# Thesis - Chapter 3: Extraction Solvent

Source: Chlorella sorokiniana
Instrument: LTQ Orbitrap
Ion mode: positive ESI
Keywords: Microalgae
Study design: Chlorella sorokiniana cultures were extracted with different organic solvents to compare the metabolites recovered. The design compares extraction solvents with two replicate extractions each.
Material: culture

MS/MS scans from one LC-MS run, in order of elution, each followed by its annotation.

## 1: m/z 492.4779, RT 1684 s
**Minor [below 10%]** 201.8173; 202.0439; 205.1086; 205.1442; 205.2098; 243.9753; 282.2784 [C18H36NO+]; 283.1980; 302.3649; 320.1637; 389.4781; 442.3078; 462.4633; 475.5550; 477.0988
**Major [above 10% of base peak]** 205.1248; 264.2686 [C18H34N+]; 284.0698
Result: Fragments are those of a ceramide. Mass fits Cer 18:1;O2/14:0, C32H63NO3, as [M+H-H2O]+. Double-bond positions are not determined.

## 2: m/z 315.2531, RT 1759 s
**Minor [below 10%]** 96.9672; 97.1247; 107.8586; 134.8576; 139.1119 [C9H15O+]; 149.0959; 150.8759; 196.2507; 201.8170; 205.1202; 205.1514; 258.7074; 283.0779
**Major [above 10% of base peak]** 185.1175 [C10H17O3+]; 203.1283 [C10H19O4+]; 205.1365; 259.1906 [C14H27O4+ loss of C4H8]; 284.0695
Result: Likely formula C18H34O4 ([M+H]+, ion C18H35O4+). Class: Fatty Acyls.
Chance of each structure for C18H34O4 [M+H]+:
  Dibutyl sebacate, CCCCOC(=O)CCCCCCCCC(=O)OCCCC, p=25%
  1-O-butyl 10-O-(2-methylpropyl) decanedioate, CCCCOC(=O)CCCCCCCCC(=O)OCC(C)C, p=4%
  bis(2-methylpropyl) decanedioate, CC(C)COC(=O)CCCCCCCCC(=O)OCC(C)C, p=3%
  other, p=68%

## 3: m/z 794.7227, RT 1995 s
**Minor [below 10%]** 205.1288; 205.1559; 205.2280; 329.7495; 334.2733 [C21H36NO2+]; 335.0500; 458.2585; 472.4712 [C29H62NO3+]; 501.5369; 514.0427; 541.8164; 646.3092; 715.7131
**Major [above 10% of base peak]** 205.1419; 284.0698; 521.4564 [C33H61O4+]; 523.4718 [C33H63O4+]; 549.4873 [C35H65O4+]
Result: [M+NH4]+ of TG 46:1, C49H92O6 (rule-based lipid annotation).

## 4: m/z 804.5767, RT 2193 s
**Minor [below 10%]** 236.1494 [C10H22NO5+]; 458.3630
**Major [above 10% of base peak]** 502.3525 [C30H48NO5+]; 520.3630 [C30H50NO6+]; 804.5765 [C50H78NO7+ (precursor)]
Result: Likely formula C50H77NO7 ([M+H]+, ion C50H78NO7+).
